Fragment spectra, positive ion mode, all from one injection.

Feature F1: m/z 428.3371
81.0702	31	C6H9+
83.0858	24	C6H11+
95.0857	67	C7H11+
107.0856	44	C8H11+
109.1014	100	C8H13+
119.0857	25	C9H11+
121.1013	56
123.0806	73
123.1170	91	C9H15+
125.0965	21	C8H13O+
135.1171	39	C10H15+
137.0964	29
137.1328	21	C10H17+
149.1328	36	C11H17+
161.1328	22	C12H17+
163.1482	22	C12H19+
335.2582	34	C21H35O3+ (loss of C3H11NO2)
347.2944	41	C23H39O2+ (loss of CH7NO3)
365.3065	49	C23H41O3+ (loss of CH5NO2)
375.2903	64	C24H39O3+ (loss of 2 H2O + NH3)
379.2487	46
393.3017	34
Call: C24H46NO5+; most likely C24H42O5 as [M+NH4]+. No structure assigned. (p = 0.95). tR 621 s.

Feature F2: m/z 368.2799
79.0545	36	C6H7+
81.0701	80	C6H9+
91.0543	58	C7H7+
93.0700	44	C7H9+
95.0856	100	C7H11+
105.0700	46	C8H9+
107.0856	22	C8H11+
109.1013	26	C8H13+
117.0699	23	C9H9+
119.0856	55	C9H11+
121.0649	35	C8H9O+
131.0856	24	C10H11+
133.1013	32
157.1014	21	C12H13+
161.1326	46	C12H17+
171.1169	24	C13H15+ (loss of C8H23NO4)
179.1432	24	C12H19O+ (loss of C9H19NO3)
241.1953	22	C18H25+ (loss of C3H13NO4)
255.2110	22	C19H27+ (loss of C2H11NO4)
283.2059	40	C20H27O+ (loss of CH11NO3)
301.2164	51	C20H29O2+ (loss of CH9NO2)
333.2427	61	C21H33O3+ (loss of H2O + NH3)
Call: C21H38NO4+; most likely C21H34O4 as [M+NH4]+. No structure assigned. (p = 0.99). tR 621 s.

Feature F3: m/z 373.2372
81.0701	4	C6H9+
83.0858	4	C6H11+
95.0856	6	C7H11+
97.1013	4	C7H13+
107.0857	3	C8H11+
109.1014	6	C8H13+
119.0856	3	C9H11+
121.1013	4
123.0806	9
123.1168	4	C9H15+
133.1014	3
135.0805	5	C9H11O+
137.0964	4
215.1434	7	C15H19O+ (loss of C8H14O3)
227.1434	6	C16H19O+ (loss of C7H14O3)
233.1542	5	C15H21O2+ (loss of C8H12O2)
245.1539	12	C16H21O2+ (loss of C7H12O2)
320.2671	3
325.2166	23	C22H29O2+ (loss of CH4O2)
337.2165	18	C23H29O2+ (loss of 2 H2O)
355.2268	8	C23H31O3+ (loss of H2O)
373.2357	100	C23H33O4+ precursor
Call: Best ion formula, uncertain: C23H33O4+. This ion alone may not settle the call. (p = 0.59). tR 621 s.

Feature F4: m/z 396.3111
81.0703	19	C6H9+
93.0699	16	C7H9+
95.0857	31	C7H11+
97.0650	14	C6H9O+
101.0597	14	C5H9O2+
107.0858	23	C8H11+
109.1014	33	C8H13+
113.0598	12	C6H9O2+
119.0856	22	C9H11+
121.1013	39
123.0806	100
123.1172	22	C9H15+
124.0840	36
125.0962	16	C8H13O+
133.1012	18
135.1170	13	C10H15+
137.0964	15
141.0912	14	C8H13O2+
159.1170	15	C12H15+
195.1386	12	C12H19O2+
293.2113	14	C18H29O3+ (loss of C5H13NO)
347.2226	50
Call: C23H42NO4+; most likely C23H38O4 as [M+NH4]+. No structure assigned. (p = 0.95). tR 622 s.

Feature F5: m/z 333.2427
81.0702	60	C6H9+
91.0543	19	C7H7+
93.0701	27	C7H9+
95.0857	29	C7H11+
104.9680	20
105.0700	20	C8H9+
107.0858	29	C8H11+
109.0650	26	C7H9O+
109.1014	30	C8H13+
119.0858	31	C9H11+
121.1014	35
123.0806	100
131.0859	21	C10H11+
133.1015	25
137.0600	31	C8H9O2+ (loss of C13H24O)
137.0963	43
145.1015	20	C11H13+ (loss of C10H20O3)
147.1170	21	C11H15+ (loss of C10H18O3)
187.1482	21	C14H19+ (loss of C7H14O3)
259.1690	20	C17H23O2+ (loss of C4H10O)
301.2156	19	C20H29O2+ (loss of CH4O)
315.1946	19
Call: Composition C21H33O3+; not identified further. (p = 1.00) Co-elutes with F2, which gives this ion as a fragment: possibly formed in the source. tR 623 s.

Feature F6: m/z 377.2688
101.0598	6	C5H9O2+
121.1013	15
123.0806	100
139.1118	3
141.0912	3
163.1120	4	C11H15O+
181.1225	12	C11H17O2+ (loss of C12H20O2)
377.2668	11	C23H37O4+ precursor
Call: Composition C23H37O4+; not identified further. (p = 0.98). tR 625 s.

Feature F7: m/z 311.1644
79.0545	76	C6H7+
81.0702	23	C6H9+
91.0543	24	C7H7+
93.0700	41	C7H9+
95.0856	25	C7H11+
105.0700	23	C8H9+
107.0493	22	C7H7O+
107.0857	32	C8H11+
109.1013	26	C8H13+
117.0700	24	C9H9+ (loss of C11H14O3)
119.0858	27	C9H11+ (loss of C11H12O3)
121.1012	34
123.0805	38
129.0700	23	C10H9+ (loss of C10H14O3)
143.0856	26	C11H11+ (loss of C9H12O3)
145.0650	28	C10H9O+ (loss of C10H14O2)
159.0807	28	C11H11O+ (loss of C9H12O2)
185.0601	23	C12H9O2+ (loss of C8H14O)
185.0961	28	C13H13O+ (loss of C7H10O2)
265.1590	23	C19H21O+ (loss of CH2O2)
270.3159	28
311.1648	100	C20H23O3+ precursor
Call: Composition C20H23O3+; not identified further. (p = 1.00). tR 625 s.

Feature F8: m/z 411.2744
95.0856	22	C7H11+
97.0649	20	C6H9O+
99.0442	9	C5H7O2+
99.0805	3
101.0599	8	C5H9O2+
107.0857	5	C8H11+
109.1013	15	C8H13+
115.0755	4	C6H11O2+
119.0857	5	C9H11+
121.1013	18
123.0806	100
123.1166	5	C9H15+
125.0961	3
135.1169	3
137.0963	14
139.1118	5	C9H15O+
141.0912	9	C8H13O2+
155.1068	3
159.1170	4	C12H15+
181.1226	6	C11H17O2+
237.1850	5	C15H25O2+ (loss of C8H14O4)
353.2327	4
Call: Best ion formula, uncertain: C23H39O6+. (p = 0.61). tR 625 s.

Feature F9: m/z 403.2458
123.0831	3
339.1936	31
356.1963	10
371.2198	71	C21H32NaO4+ (loss of CH4O)
403.2451	100	C22H36NaO5+ precursor
Call: C22H36NaO5+; most likely C22H36O5 as [M+Na]+. No structure assigned. (p = 0.94). tR 626 s.
Possible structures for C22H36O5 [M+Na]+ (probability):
COC1OC2(OC)CC(O)C(C)C2C2C(C(C)=CCC=C(C)C)CC(O)C12, p=0.08
CCCCCC(C=CC1C(OC)CC(=O)C1CC=CCCCC(=O)O)OC, p=0.05
something else, p=0.87

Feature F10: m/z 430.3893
121.1012	3
181.1224	14	C11H17O2+
311.2947	100	C20H39O2+ (loss of C5H13NO2)
349.2377	4
430.3896	25	C25H52NO4+ precursor
Call: Composition C25H52NO4+; not identified further. (p = 0.93). tR 627 s.
Possible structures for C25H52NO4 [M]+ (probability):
bis(2-hydroxyethyl)-methyl-(2-octadecanoyloxyethyl)azanium, CCCCCCCCCCCCCCCCCC(=O)OCC[N+](C)(CCO)CCO, p=0.36
something else, p=0.64

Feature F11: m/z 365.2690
81.0701	3
95.0856	5	C7H11+
109.1014	5	C8H13+
121.1012	5
123.0805	47
135.0805	3
137.0962	5
147.1169	3
149.0963	14	C10H13O+
163.1119	7	C11H15O+
195.1016	6	C11H15O3+ (loss of C11H22O)
275.2007	4
305.2117	4	C19H29O3+ (loss of C3H8O)
307.2270	45	C19H31O3+ (loss of C3H6O)
333.2428	100	C21H33O3+ (loss of CH4O)
365.2690	11	C22H37O4+ precursor
Call: Composition C22H37O4+; not identified further. (p = 1.00). tR 627 s.

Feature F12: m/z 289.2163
81.0701	24	C6H9+
91.0543	72	C7H7+ (loss of C12H22O2)
93.0700	21	C7H9+ (loss of C12H20O2)
95.0856	21	C7H11+ (loss of C12H18O2)
105.0699	37	C8H9+ (loss of C11H20O2)
117.0699	27	C9H9+ (loss of C10H20O2)
119.0856	38	C9H11+ (loss of C10H18O2)
131.0856	34	C10H11+ (loss of C9H18O2)
133.1012	31
141.0700	21	C11H9+ (loss of C8H20O2)
145.1013	28	C11H13+ (loss of C8H16O2)
147.1169	39	C11H15+ (loss of C8H14O2)
157.1014	19	C12H13+ (loss of C7H16O2)
159.1170	27	C12H15+ (loss of C7H14O2)
161.1326	23	C12H17+ (loss of C7H12O2)
169.1013	25
173.1326	42	C13H17+ (loss of C6H12O2)
183.1170	45
215.1796	34	C16H23+ (loss of C3H6O2)
239.1797	61	C18H23+ (loss of CH6O2)
257.1902	61	C18H25O+ (loss of CH4O)
289.2162	100	C19H29O2+ precursor
Call: Composition C19H29O2+; not identified further. (p = 1.00). tR 628 s.

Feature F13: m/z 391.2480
123.0805	12
141.0910	4
149.0234	44	C8H5O3+
167.0340	3
203.1432	20	C14H19O+ (loss of C9H16O4)
215.1433	11	C15H19O+ (loss of C8H16O4)
221.1539	3
227.1432	7	C16H19O+ (loss of C7H16O4)
233.1538	100	C15H21O2+ (loss of C8H14O3)
245.1537	6	C16H21O2+ (loss of C7H14O3)
263.1643	20	C16H23O3+ (loss of C7H12O2)
313.2164	7	C21H29O2+ (loss of C2H6O3)
325.2165	11	C22H29O2+ (loss of CH6O3)
331.2267	3
337.2164	7	C23H29O2+ (loss of 3 H2O)
343.2269	16	C22H31O3+ (loss of CH4O2)
355.2270	20	C23H31O3+ (loss of 2 H2O)
361.2374	12	C22H33O4+ (loss of CH2O)
373.2366	5
391.2454	7	C23H35O5+ precursor
Call: Composition C23H35O5+; not identified further. (p = 0.99). tR 628 s.

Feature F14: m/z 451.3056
95.0856	5	C7H11+
97.0649	5	C6H9O+
101.0598	8	C5H9O2+
109.1013	7	C8H13+
119.0857	4
121.1013	11
123.0805	100
137.0962	16
139.0754	36	C8H11O2+
141.0911	19	C8H13O2+
159.1170	5	C12H15+
163.1118	3
177.1275	6	C12H17O+
179.1068	9	C11H15O2+
181.1224	7	C11H17O2+
197.1172	11	C11H17O3+
201.1276	3
219.1382	4	C14H19O2+
237.1486	9	C14H21O3+
277.1803	4	C17H25O3+ (loss of C9H18O3)
Call: Best ion formula, uncertain: C26H43O6+. (p = 0.61). tR 629 s.

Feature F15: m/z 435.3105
101.0598	4	C5H9O2+
121.1013	12
123.0805	100
141.0911	14	C8H13O2+
163.1119	3
181.1225	13	C11H17O2+
239.1642	3
Call: Best ion formula, uncertain: C26H43O5+. (p = 0.65). tR 632 s.

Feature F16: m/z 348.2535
81.0700	38	C6H9+
91.0542	80	C7H7+
93.0699	46	C7H9+
95.0855	38	C7H11+
105.0699	50	C8H9+
117.0699	94	C9H9+
119.0855	52	C9H11+
129.0699	50	C10H9+
131.0855	87	C10H11+
133.1011	52
143.0856	38	C11H11+
145.1012	59	C11H13+
155.0856	36	C12H11+ (loss of C9H23NO3)
157.1013	40	C12H13+ (loss of C9H21NO3)
159.1169	38	C12H15+ (loss of C9H19NO3)
169.1012	73	C13H13+ (loss of C8H21NO3)
171.1169	52	C13H15+ (loss of C8H19NO3)
173.1325	52	C13H17+ (loss of C8H17NO3)
183.1169	49	C14H15+ (loss of C7H19NO3)
197.1324	41
225.1637	36
253.1951	100	C19H25+ (loss of C2H9NO3)
Call: Composition C21H34NO3+; not identified further. (p = 1.00). tR 633 s.

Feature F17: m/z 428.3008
85.1014	18	C6H13+
87.0442	70	C4H7O2+
103.0391	36	C4H7O3+
109.1012	10	C8H13+
121.0648	20	C8H9O+
121.1013	9
123.1168	9	C9H15+
133.0649	16	C9H9O+
135.0805	28	C9H11O+
149.0962	26	C10H13O+
153.0911	19	C9H13O2+
159.0806	11	C11H11O+
161.0963	12	C11H13O+
165.0913	19	C10H13O2+
221.1175	47	C13H17O3+
239.1279	12	C13H19O4+ (loss of C10H23NO2)
263.2007	9	C17H27O2+ (loss of C6H15NO4)
285.1335	27	C14H21O6+ (loss of C9H21N)
311.2947	51	C20H39O2+ (loss of C3H3NO4)
319.2276	13	C20H31O3+ (loss of C3H11NO3)
333.2428	100	C21H33O3+ (loss of C2H9NO3)
351.2531	18	C21H35O4+ (loss of C2H7NO2)
Call: Composition C23H42NO6+; not identified further. (p = 0.98). tR 634 s.

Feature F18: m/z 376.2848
81.0701	33	C6H9+
91.0543	72	C7H7+
93.0700	40	C7H9+
95.0857	37	C7H11+
105.0700	39	C8H9+
117.0700	79	C9H9+
119.0857	41	C9H11+
129.0699	40	C10H9+
131.0857	80	C10H11+
133.1013	43
143.0856	29	C11H11+
145.1013	53	C11H13+
157.1013	30	C12H13+
159.1171	37	C12H15+
169.1011	66	C13H13+
171.1169	53	C13H15+
173.1326	50	C13H17+
183.1170	45	C14H15+ (loss of C9H23NO3)
197.1327	31	C15H17+ (loss of C8H21NO3)
211.1483	35
225.1638	36
253.1954	100
Call: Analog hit: FA 20:5 amide of valine | [M+H]+ | delta -26.0157 | -C2H2. (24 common, 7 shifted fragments) Likely C23H37NO3, observed as [M+H]+. The formula is firmer than the structure. tR 634 s.

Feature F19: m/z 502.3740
85.1015	16	C6H13+
89.0598	100
95.0855	12	C7H11+
107.0856	13	C8H11+
109.1014	23	C8H13+
111.0807	13	C7H11O+
121.0650	49	C8H9O+
121.1011	16
123.0805	40
133.0862	53
135.0802	16	C9H11O+
137.0963	12
147.0806	17	C10H11O+
149.0964	12	C10H13O+
163.1117	12	C11H15O+
165.0914	42	C10H13O2+
177.1123	13
209.1175	16	C12H17O3+
247.2060	18	C17H27O+
291.2320	37
359.2076	33	C18H31O7+ (loss of C9H21N)
485.3501	24
Call: Composition C27H52NO7+; not identified further. Class: Benzene and substituted derivatives. (p = 1.00). tR 636 s.

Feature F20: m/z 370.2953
85.1013	19	C6H13+
89.0598	26
93.0699	8	C7H9+
95.0492	4
121.0649	70	C8H9O+
133.0860	18
139.0754	8	C8H11O2+
147.0805	4
165.0912	55	C10H13O2+
209.1174	5
227.1279	100	C12H19O4+ (loss of C9H21N)
Call: C21H40NO4+; most likely C21H36O4 as [M+NH4]+. No structure assigned. Class: Phenol ethers. (p = 0.99). tR 636 s.
Possible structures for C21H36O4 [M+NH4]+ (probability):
CCCCCCC(C)(C)c1ccc(OCCOCCOCCO)cc1, p=0.29
something else, p=0.71

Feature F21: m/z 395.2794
81.0702	5	C6H9+
83.0857	3
95.0856	9	C7H11+
97.0650	4
99.0804	4
107.0857	7	C8H11+
109.1012	12	C8H13+
119.0855	4
121.1013	22
123.0805	100
123.1168	11	C9H15+
125.0959	5	C8H13O+
135.1167	5	C10H15+
137.0963	6
139.1121	5	C9H15O+
141.0909	8	C8H13O2+
147.1167	4	C11H15+
149.1329	6	C11H17+
163.1115	6	C11H15O+
181.1226	14	C11H17O2+
221.1540	4	C14H21O2+ (loss of C9H18O3)
239.1639	5	C14H23O3+ (loss of C9H16O2)
Call: Composition C23H39O5+; not identified further. (p = 1.00). tR 640 s.

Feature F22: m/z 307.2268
81.0701	11	C6H9+
93.0700	7	C7H9+
95.0856	11	C7H11+
97.0649	7	C6H9O+
105.0700	6	C8H9+
107.0856	5	C8H11+
109.0649	65	C7H9O+ (loss of C12H22O2)
119.0856	7	C9H11+ (loss of C10H20O3)
121.1012	6
123.0805	6
131.0856	5	C10H11+ (loss of C9H20O3)
133.1012	6
145.1013	4	C11H13+ (loss of C8H18O3)
147.1169	5	C11H15+ (loss of C8H16O3)
149.0963	4	C10H13O+ (loss of C9H18O2)
165.1275	43	C11H17O+ (loss of C8H14O2)
173.1327	5	C13H17+ (loss of C6H14O3)
177.1275	5	C12H17O+ (loss of C7H14O2)
191.1431	5	C13H19O+ (loss of C6H12O2)
251.1644	29	C15H23O3+ (loss of C4H8)
289.2164	17	C19H29O2+ (loss of H2O)
307.2271	100	C19H31O3+ precursor
Call: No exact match. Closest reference: FA 18:3 ([M+H]+ 279.2319), shifted by +27.9949 (+CO). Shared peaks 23, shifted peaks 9. Likely C19H30O3, observed as [M+H]+. Treat the relationship as a lead only. tR 640 s.

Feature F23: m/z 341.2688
79.0544	3
81.0702	7	C6H9+
93.0700	7	C7H9+
95.0856	9	C7H11+
99.0803	5	C6H11O+
105.0701	5	C8H9+
107.0857	7	C8H11+
109.1015	6	C8H13+
119.0855	4
121.1013	6
123.0808	4
123.1169	3
135.1170	4	C10H15+
149.1326	4	C11H17+ (loss of C9H20O4)
165.1275	7	C11H17O+ (loss of C9H20O3)
193.1586	7	C13H21O+ (loss of C7H16O3)
263.2370	4
291.2322	39	C19H31O2+ (loss of CH6O2)
309.2427	100	C19H33O3+ (loss of CH4O)
323.2583	43	C20H35O3+ (loss of H2O)
Call: C20H37O4+; most likely C20H36O4 as [M+H]+. No structure assigned. (p = 0.87). tR 642 s.

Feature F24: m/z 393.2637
95.0856	13	C7H11+
97.0648	8	C6H9O+
101.0599	19	C5H9O2+
107.0858	6	C8H11+
109.1015	11	C8H13+
119.0857	11	C9H11+
121.1013	17
123.0806	100
137.0963	19
139.0755	41	C8H11O2+
141.0913	13	C8H13O2+
149.0237	7	C8H5O3+
159.1169	16	C12H15+
163.1123	7	C11H15O+
177.1276	15	C12H17O+
179.1068	13	C11H15O2+
181.1220	5	C11H17O2+
197.1175	13	C11H17O3+ (loss of C12H20O2)
201.1275	9	C14H17O+ (loss of C9H20O4)
219.1382	15	C14H19O2+ (loss of C9H18O3)
237.1491	17	C14H21O3+ (loss of C9H16O2)
335.2220	8	C20H31O4+ (loss of C3H6O)
Call: Precursor ion composition C23H37O5+; no structure assigned. tR 644 s.

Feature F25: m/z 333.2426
81.0701	6	C6H9+
93.0700	4	C7H9+
95.0855	5	C7H11+
101.0598	5	C5H9O2+
105.0700	5	C8H9+
107.0856	6	C8H11+
109.0648	5	C7H9O+
119.0856	5	C9H11+
121.1012	8
123.0805	28
131.0854	4	C10H11+
133.1013	5
137.0962	16
145.1014	5	C11H13+ (loss of C10H20O3)
147.1172	4	C11H15+ (loss of C10H18O3)
149.0963	39	C10H13O+ (loss of C11H20O2)
151.1122	5	C10H15O+ (loss of C11H18O2)
159.1173	5	C12H15+ (loss of C9H18O3)
163.1119	32	C11H15O+ (loss of C10H18O2)
177.1278	6	C12H17O+ (loss of C9H16O2)
301.2161	7	C20H29O2+ (loss of CH4O)
333.2439	100	C21H33O3+ precursor
Call: C21H33O3+; most likely C21H32O3 as [M+H]+. No structure assigned. (p = 0.70). tR 644 s.

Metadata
Sample origin: Pseudo-nitzschia cuspidata
Acquired on: Q Exactive
Run details: treatment: jasmonic acid; method: Q Exactive
Data set: 220420 PcuspJA EnvMetabOrbi
